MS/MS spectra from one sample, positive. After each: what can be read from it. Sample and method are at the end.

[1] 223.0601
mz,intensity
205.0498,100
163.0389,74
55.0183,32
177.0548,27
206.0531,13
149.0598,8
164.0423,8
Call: Ion formula C11H11O5+; adduct and structure open. (p = 1.00). tR 3.8 min.
Peak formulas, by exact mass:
m/z 205.0498 C11H9O4+ (loss of H2O)
m/z 177.0548 C10H9O3+ (loss of CH2O2)
m/z 163.0389 C9H7O3+ (loss of C2H4O2)
m/z 149.0598 C9H9O2+ (loss of C2H2O3)
m/z 55.0183 C3H3O+ (loss of C8H8O4)

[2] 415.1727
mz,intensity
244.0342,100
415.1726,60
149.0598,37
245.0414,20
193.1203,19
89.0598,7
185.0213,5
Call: Likely formula C21H28O7 ([M+Na]+, ion C21H28NaO7+). (p = 0.96). tR 3.8 min.
Peak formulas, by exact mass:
m/z 415.1726 C21H28NaO7+ (precursor)
m/z 245.0414 C11H10NaO5+ (loss of C10H18O2)
m/z 244.0342 C11H9NaO5+•
m/z 193.1203 C10H18NaO2+
m/z 185.0213 C9H6NaO3+
m/z 149.0598 C9H9O2+
m/z 89.0598 C4H9O2+
Ranked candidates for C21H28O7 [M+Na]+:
CC(=CCOc1c(CCC(=O)O)c(O)cc2occc12)CCC(O)C(C)(C)O: 0.14
COc1cc2ccc(=O)oc2c(OC)c1OCC=C(C)CCC(O)C(C)(C)O (in silico): 0.12
Altissimacoumarin C, COc1cc2ccc(=O)oc2c(OC)c1OCC(O)C(C)(O)CCC=C(C)C: 0.05
not listed: 0.69

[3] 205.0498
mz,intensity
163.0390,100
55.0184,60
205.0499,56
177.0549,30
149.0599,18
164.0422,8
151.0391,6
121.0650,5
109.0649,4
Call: Ion formula C11H9O4+; adduct and structure open. (p = 0.99) Co-elutes with scan 1, which gives this ion as a fragment: possibly formed in the source. tR 3.8 min.
Peak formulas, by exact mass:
m/z 205.0499 C11H9O4+ (precursor)
m/z 177.0549 C10H9O3+ (loss of CO)
m/z 163.0390 C9H7O3+ (loss of C2H2O)
m/z 151.0391 C8H7O3+ (loss of C3H2O)
m/z 149.0599 C9H9O2+ (loss of C2O2)
m/z 121.0650 C8H9O+ (loss of C3O3)
m/z 55.0184 C3H3O+ (loss of C8H6O3)

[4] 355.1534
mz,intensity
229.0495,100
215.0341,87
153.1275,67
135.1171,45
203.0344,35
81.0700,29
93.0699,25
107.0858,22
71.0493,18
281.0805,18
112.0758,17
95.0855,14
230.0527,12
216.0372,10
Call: Tentative composition C21H23O5+. Class: Coumarins and derivatives. (p = 0.81). tR 3.8 min.
Peak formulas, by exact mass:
m/z 281.0805 C17H13O4+ (loss of C4H10O)
m/z 229.0495 C13H9O4+ (loss of C8H14O)
m/z 215.0341 C12H7O4+ (loss of C9H16O)
m/z 203.0344 C11H7O4+ (loss of C10H16O)
m/z 153.1275 C10H17O+
m/z 135.1171 C10H15+
m/z 107.0858 C8H11+
m/z 95.0855 C7H11+
m/z 93.0699 C7H9+
m/z 81.0700 C6H9+
m/z 71.0493 C4H7O+

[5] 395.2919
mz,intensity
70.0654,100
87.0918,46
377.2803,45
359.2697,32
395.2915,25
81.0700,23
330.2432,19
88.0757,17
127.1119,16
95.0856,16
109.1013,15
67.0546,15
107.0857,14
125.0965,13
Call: Ion formula C22H39N2O4+; adduct and structure open. (p = 0.97). tR 3.9 min.
Peak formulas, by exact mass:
m/z 395.2915 C22H39N2O4+ (precursor)
m/z 377.2803 C22H37N2O3+ (loss of H2O)
m/z 359.2697 C22H35N2O2+ (loss of 2 H2O)
m/z 330.2432 C21H32NO2+ (loss of CH7NO2)
m/z 127.1119 C8H15O+
m/z 125.0965 C8H13O+
m/z 109.1013 C8H13+
m/z 107.0857 C8H11+
m/z 95.0856 C7H11+
m/z 88.0757 C4H10NO+
m/z 87.0918 C4H11N2+
m/z 81.0700 C6H9+
m/z 70.0654 C4H8N+
m/z 67.0546 C5H7+

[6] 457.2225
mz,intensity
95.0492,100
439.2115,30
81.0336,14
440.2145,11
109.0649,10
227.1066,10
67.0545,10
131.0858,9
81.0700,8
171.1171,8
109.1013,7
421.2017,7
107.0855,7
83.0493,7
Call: Ion formula C26H33O7+; adduct and structure open. (p = 1.00). tR 4.0 min.
Peak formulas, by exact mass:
m/z 439.2115 C26H31O6+ (loss of H2O)
m/z 421.2017 C26H29O5+ (loss of 2 H2O)
m/z 227.1066 C15H15O2+
m/z 171.1171 C13H15+
m/z 131.0858 C10H11+
m/z 109.1013 C8H13+
m/z 109.0649 C7H9O+
m/z 107.0855 C8H11+
m/z 95.0492 C6H7O+
m/z 83.0493 C5H7O+
m/z 81.0700 C6H9+
m/z 81.0336 C5H5O+
m/z 67.0545 C5H7+

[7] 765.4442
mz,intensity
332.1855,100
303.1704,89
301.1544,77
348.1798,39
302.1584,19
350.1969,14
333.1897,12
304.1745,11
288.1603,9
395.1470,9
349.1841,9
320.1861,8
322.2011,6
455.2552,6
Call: Not annotated. tR 4.2 min.

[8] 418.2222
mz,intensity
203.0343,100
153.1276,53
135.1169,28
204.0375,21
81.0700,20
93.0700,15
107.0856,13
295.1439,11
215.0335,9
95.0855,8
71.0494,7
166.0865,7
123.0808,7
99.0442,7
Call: Likely formula C23H28O6 ([M+NH4]+, ion C23H32NO6+). (p = 0.96). tR 4.2 min.
Peak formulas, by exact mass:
m/z 215.0335 C12H7O4+
m/z 203.0343 C11H7O4+
m/z 166.0865 C9H12NO2+
m/z 153.1276 C10H17O+
m/z 135.1169 C10H15+
m/z 123.0808 C8H11O+
m/z 107.0856 C8H11+
m/z 99.0442 C5H7O2+
m/z 95.0855 C7H11+
m/z 93.0700 C7H9+
m/z 81.0700 C6H9+
m/z 71.0494 C4H7O+
Ranked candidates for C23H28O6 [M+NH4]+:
CCOC(C)(C)C(O)CCC(C)=CCOc1c2ccoc2cc2oc(=O)ccc12: 0.09
CCOC(C)(C)C(O)CCC(C)=CCOc1c2occc2cc2ccc(=O)oc12 (in silico): 0.05
CCOC(CCC(C)=CCOc1c2occc2cc2ccc(=O)oc12)C(C)(C)O: 0.04
not listed: 0.82

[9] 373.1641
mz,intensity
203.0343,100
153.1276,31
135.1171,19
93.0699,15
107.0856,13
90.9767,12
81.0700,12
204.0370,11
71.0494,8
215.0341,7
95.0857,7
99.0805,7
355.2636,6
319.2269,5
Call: Likely formula C21H24O6 ([M+H]+, ion C21H25O6+). Class: Coumarins and derivatives. (p = 0.97). tR 4.2 min.
Peak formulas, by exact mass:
m/z 215.0341 C12H7O4+ (loss of C9H18O2)
m/z 203.0343 C11H7O4+ (loss of C10H18O2)
m/z 153.1276 C10H17O+
m/z 135.1171 C10H15+
m/z 107.0856 C8H11+
m/z 99.0805 C6H11O+
m/z 95.0857 C7H11+
m/z 93.0699 C7H9+
m/z 81.0700 C6H9+
m/z 71.0494 C4H7O+
Ranked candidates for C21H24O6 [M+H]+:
6',7'-Dihydroxybergamottin, CC(=CCOc1c2ccoc2cc2oc(=O)ccc12)CCC(O)C(C)(C)O: 0.47
CC(=CCOc1c2occc2cc2ccc(=O)oc12)CCC(O)C(C)(C)O: 0.15
CC(=CCOc1cc(=O)oc2cc3occc3cc12)CCC(O)C(C)(C)O: 0.06
not listed: 0.32

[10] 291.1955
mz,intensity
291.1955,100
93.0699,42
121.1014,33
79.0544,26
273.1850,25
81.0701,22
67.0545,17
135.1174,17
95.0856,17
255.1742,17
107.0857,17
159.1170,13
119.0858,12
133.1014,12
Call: Level 3: related to FA 18:4;O, with -H2 (-2.0157 Da). Ion C18H27O3+, neutral C18H26O3. Probably two fewer hydrogens (one more ring or double bond); the site is not known. The scaffold is a hypothesis. tR 4.4 min.
Peak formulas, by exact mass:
m/z 291.1955 C18H27O3+ (precursor)
m/z 273.1850 C18H25O2+ (loss of H2O)
m/z 255.1742 C18H23O+ (loss of 2 H2O)
m/z 159.1170 C12H15+ (loss of C6H12O3)
m/z 135.1174 C10H15+ (loss of C8H12O3)
m/z 133.1014 C10H13+ (loss of C8H14O3)
m/z 121.1014 C9H13+ (loss of C9H14O3)
m/z 119.0858 C9H11+ (loss of C9H16O3)
m/z 107.0857 C8H11+ (loss of C10H16O3)
m/z 95.0856 C7H11+ (loss of C11H16O3)
m/z 93.0699 C7H9+ (loss of C11H18O3)
m/z 81.0701 C6H9+
m/z 79.0544 C6H7+
m/z 67.0545 C5H7+

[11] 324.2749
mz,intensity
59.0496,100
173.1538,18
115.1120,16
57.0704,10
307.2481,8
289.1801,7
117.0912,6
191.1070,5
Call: Likely formula C16H34O5 ([M+NH4]+, ion C16H38NO5+). (p = 0.98). tR 4.5 min.
Peak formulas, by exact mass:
m/z 307.2481 C16H35O5+ (loss of NH3)
m/z 173.1538 C10H21O2+ (loss of C6H17NO3)
m/z 117.0912 C6H13O2+
m/z 115.1120 C7H15O+
m/z 59.0496 C3H7O+
m/z 57.0704 C4H9+
Ranked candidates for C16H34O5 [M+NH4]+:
3-[3-[3-(3-butoxypropoxy)propoxy]propoxy]propan-1-ol, CCCCOCCCOCCCOCCCOCCCO: 0.30
CCCCOCC(C)OCC(C)OCC(C)OCC(C)O: 0.20
2-[2-[2-(2-butoxypropoxy)propoxy]propoxy]propan-1-ol, CCCCOC(C)COC(C)COC(C)COC(C)CO: 0.03
not listed: 0.47

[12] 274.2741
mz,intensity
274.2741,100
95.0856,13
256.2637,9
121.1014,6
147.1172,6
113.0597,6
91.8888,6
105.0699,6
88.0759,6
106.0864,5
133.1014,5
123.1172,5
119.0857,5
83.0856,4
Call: Tentative composition C16H36NO2+. (p = 0.89). tR 4.5 min.
Peak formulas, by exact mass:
m/z 274.2741 C16H36NO2+ (precursor)
m/z 256.2637 C16H34NO+ (loss of H2O)
m/z 123.1172 C9H15+ (loss of C7H21NO2)
m/z 121.1014 C9H13+ (loss of C7H23NO2)
m/z 106.0864 C4H12NO2+ (loss of C12H24)
m/z 95.0856 C7H11+ (loss of C9H25NO2)
m/z 88.0759 C4H10NO+ (loss of C12H26O)
m/z 83.0856 C6H11+ (loss of C10H25NO2)

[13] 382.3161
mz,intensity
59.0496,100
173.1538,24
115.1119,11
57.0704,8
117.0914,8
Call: Likely formula C19H40O6 ([M+NH4]+, ion C19H44NO6+). Class: Organooxygen compounds. (p = 0.97). tR 4.8 min.
Peak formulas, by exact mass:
m/z 173.1538 C10H21O2+
m/z 117.0914 C6H13O2+
m/z 115.1119 C7H15O+
m/z 59.0496 C3H7O+
m/z 57.0704 C4H9+
Ranked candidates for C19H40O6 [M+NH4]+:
5,8,11,14-tetramethyl-4,7,10,13,16-pentaoxaicosan-2-ol, CCCCOCC(C)OCC(C)OCC(C)OCC(C)OCC(C)O: 0.21
CCCCOC(C)COC(C)COC(C)COC(C)COC(C)CO: 0.10
CC(C)COC(C)COC(C)COC(C)COC(C)COC(C)CO: 0.06
not listed: 0.63

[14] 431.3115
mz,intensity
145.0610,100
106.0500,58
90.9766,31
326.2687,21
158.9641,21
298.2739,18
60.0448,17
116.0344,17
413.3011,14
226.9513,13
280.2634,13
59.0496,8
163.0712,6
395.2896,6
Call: Likely formula C22H42N2O6 ([M+H]+, ion C22H43N2O6+). Class: Carboxylic acids and derivatives. (p = 0.98). tR 5.4 min.
Peak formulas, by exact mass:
m/z 413.3011 C22H41N2O5+ (loss of H2O)
m/z 395.2896 C22H39N2O4+ (loss of 2 H2O)
m/z 326.2687 C19H36NO3+ (loss of C3H7NO3)
m/z 298.2739 C18H36NO2+ (loss of C4H7NO4)
m/z 280.2634 C18H34NO+ (loss of C4H9NO5)
m/z 163.0712 C5H11N2O4+
m/z 145.0610 C5H9N2O3+
m/z 116.0344 C4H6NO3+
m/z 106.0500 C3H8NO3+
m/z 60.0448 C2H6NO+
m/z 59.0496 C3H7O+
Ranked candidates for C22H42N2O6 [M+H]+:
N-3-hydroxy-13-methyl-hexadecanoyl glycyl-serine, CC(C)CCCCCCCCCCCC(O)CC(=O)NCC(=O)NC(CO)C(=O)O: 0.30
CCCCCCCCCCCCCCC(O)CC(=O)NCC(=O)NC(CO)C(=O)O (in silico): 0.03
CCCC(C)CCCCCCCCCC(O)CC(=O)NCC(=O)NC(CO)C(=O)O: 0.03
not listed: 0.64

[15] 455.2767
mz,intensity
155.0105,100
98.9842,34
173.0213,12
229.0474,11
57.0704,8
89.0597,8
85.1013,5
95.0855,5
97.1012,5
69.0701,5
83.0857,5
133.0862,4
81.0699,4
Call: Ion formula C21H44O8P+; adduct and structure open. Class: Glycerophospholipids. (p = 0.98). tR 5.4 min.
Peak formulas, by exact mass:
m/z 229.0474 C6H14O7P+
m/z 173.0213 C3H10O6P+
m/z 155.0105 C3H8O5P+
m/z 133.0862 C6H13O3+
m/z 98.9842 H4O4P+
m/z 97.1012 C7H13+
m/z 95.0855 C7H11+
m/z 89.0597 C4H9O2+
m/z 85.1013 C6H13+
m/z 83.0857 C6H11+
m/z 81.0699 C6H9+
m/z 69.0701 C5H9+
m/z 57.0704 C4H9+

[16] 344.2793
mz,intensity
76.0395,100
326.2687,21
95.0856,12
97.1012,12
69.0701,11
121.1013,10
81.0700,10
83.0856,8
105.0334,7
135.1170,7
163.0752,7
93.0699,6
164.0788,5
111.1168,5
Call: Ion formula C19H38NO4+; adduct and structure open. Class: Carboxylic acids and derivatives. (p = 1.00). tR 5.8 min.
Peak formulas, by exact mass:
m/z 326.2687 C19H36NO3+ (loss of H2O)
m/z 163.0752 C10H11O2+ (loss of C9H27NO2)
m/z 135.1170 C10H15+
m/z 121.1013 C9H13+
m/z 111.1168 C8H15+
m/z 105.0334 C7H5O+
m/z 97.1012 C7H13+
m/z 95.0856 C7H11+
m/z 93.0699 C7H9+
m/z 83.0856 C6H11+
m/z 81.0700 C6H9+
m/z 76.0395 C2H6NO2+
m/z 69.0701 C5H9+

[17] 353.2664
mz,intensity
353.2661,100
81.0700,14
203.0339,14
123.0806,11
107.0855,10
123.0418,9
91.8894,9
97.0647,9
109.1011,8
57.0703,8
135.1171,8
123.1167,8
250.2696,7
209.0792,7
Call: Likely formula C19H38O4 ([M+Na]+, ion C19H38NaO4+). This ion alone may not settle the call. (p = 0.91). tR 5.9 min.
Peak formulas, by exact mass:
m/z 353.2661 C19H38NaO4+ (precursor)
m/z 135.1171 C10H15+
m/z 123.1167 C9H15+
m/z 123.0806 C8H11O+
m/z 123.0418 C5H8NaO2+
m/z 109.1011 C8H13+
m/z 107.0855 C8H11+
m/z 97.0647 C6H9O+
m/z 81.0700 C6H9+
m/z 57.0703 C4H9+

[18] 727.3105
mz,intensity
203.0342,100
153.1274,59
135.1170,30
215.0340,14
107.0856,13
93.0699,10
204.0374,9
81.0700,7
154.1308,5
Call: Ion formula C42H47O11+; adduct and structure open. Class: Coumarins and derivatives. (p = 0.93). tR 6.1 min.
Peak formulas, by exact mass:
m/z 215.0340 C12H7O4+
m/z 203.0342 C11H7O4+
m/z 153.1274 C10H17O+
m/z 135.1170 C10H15+
m/z 107.0856 C8H11+
m/z 93.0699 C7H9+
m/z 81.0700 C6H9+

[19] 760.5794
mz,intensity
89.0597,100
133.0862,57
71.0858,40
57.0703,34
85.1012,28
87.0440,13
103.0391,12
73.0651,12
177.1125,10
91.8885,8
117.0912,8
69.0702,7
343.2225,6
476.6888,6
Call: Likely formula C38H78O13 ([M+NH4]+, ion C38H82NO13+). Class: Organooxygen compounds. (p = 0.95). tR 6.1 min.
Peak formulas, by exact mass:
m/z 177.1125 C8H17O4+
m/z 133.0862 C6H13O3+
m/z 117.0912 C6H13O2+
m/z 103.0391 C4H7O3+
m/z 89.0597 C4H9O2+
m/z 87.0440 C4H7O2+
m/z 85.1012 C6H13+
m/z 73.0651 C4H9O+
m/z 71.0858 C5H11+
m/z 69.0702 C5H9+
m/z 57.0703 C4H9+
Ranked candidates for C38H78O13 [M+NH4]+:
CCCCCCCCCCCCCCOCCOCCOCCOCCOCCOCCOCCOCCOCCOCCOCCOCCO: 0.52
not listed: 0.48

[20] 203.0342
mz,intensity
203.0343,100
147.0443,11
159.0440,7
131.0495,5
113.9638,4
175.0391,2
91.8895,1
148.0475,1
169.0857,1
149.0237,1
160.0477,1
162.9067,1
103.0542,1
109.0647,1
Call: Likely formula C11H6O4 ([M+H]+, ion C11H7O4+). Class: Coumarins and derivatives. (p = 0.94). tR 6.2 min.
Peak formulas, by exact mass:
m/z 203.0343 C11H7O4+ (precursor)
m/z 175.0391 C10H7O3+ (loss of CO)
m/z 159.0440 C10H7O2+ (loss of CO2)
m/z 149.0237 C8H5O3+ (loss of C3H2O)
m/z 147.0443 C9H7O2+ (loss of C2O2)
m/z 131.0495 C9H7O+ (loss of C2O3)
m/z 103.0542 C8H7+ (loss of C3O4)
Ranked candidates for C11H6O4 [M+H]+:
Bergaptol, O=c1ccc2c(O)c3ccoc3cc2o1: 0.30
Isobergaptol, O=c1ccc2c(O)cc3occc3c2o1: 0.07
not listed: 0.63

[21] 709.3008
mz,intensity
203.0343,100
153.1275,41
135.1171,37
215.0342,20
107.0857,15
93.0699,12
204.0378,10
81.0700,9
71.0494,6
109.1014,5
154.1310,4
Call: Ion formula C42H45O10+; adduct and structure open. (p = 0.97). tR 6.8 min.
Peak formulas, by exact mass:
m/z 215.0342 C12H7O4+
m/z 203.0343 C11H7O4+
m/z 153.1275 C10H17O+
m/z 135.1171 C10H15+
m/z 109.1014 C8H13+
m/z 107.0857 C8H11+
m/z 93.0699 C7H9+
m/z 81.0700 C6H9+
m/z 71.0494 C4H7O+
Ranked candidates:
Epoxybergamottin, CC(=CCOc1c2ccoc2cc2oc(=O)ccc12)CCC1OC1(C)C as [2M+H]+: 0.25
Lansiumarin C, C=C(C)C(O)CCC(C)=CCOc1c2occc2cc2ccc(=O)oc12 as [2M+H]+: 0.13
C=C(C)C(CCC(C)=CCOc1c2ccoc2cc2oc(=O)ccc12)OC(C)(C)C(O)CCC(C)=CCOc1c2ccoc2cc2oc(=O)ccc12 as [M+H]+: 0.10
CC(=CCOc1c2c(cc3occc13)OC1(C=C2)OC(CCC(C)=CCOc2c3ccoc3cc3oc(=O)ccc23)C(C)(C)O1)CCC1OC1(C)C as [M+H]+: 0.06
CC(=CCOc1c2occc2cc2ccc(=O)oc12)CCC1OC1(C)C as [2M+H]+: 0.06
not listed: 0.40

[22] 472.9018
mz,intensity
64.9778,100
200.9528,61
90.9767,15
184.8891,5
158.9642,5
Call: Unassigned. tR 6.8 min.

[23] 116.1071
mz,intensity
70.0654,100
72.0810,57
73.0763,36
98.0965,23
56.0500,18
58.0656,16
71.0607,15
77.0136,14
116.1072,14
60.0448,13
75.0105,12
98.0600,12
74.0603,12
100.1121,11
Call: Ion formula C6H14NO+; adduct and structure open. (p = 1.00). tR 8.0 min.
Peak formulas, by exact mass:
m/z 116.1072 C6H14NO+ (precursor)
m/z 98.0965 C6H12N+ (loss of H2O)
m/z 74.0603 C3H8NO+ (loss of C3H6)
m/z 72.0810 C4H10N+ (loss of C2H4O)
m/z 70.0654 C4H8N+ (loss of C2H6O)
m/z 60.0448 C2H6NO+ (loss of C4H8)
m/z 58.0656 C3H8N+ (loss of C3H6O)
m/z 56.0500 C3H6N+ (loss of C3H8O)
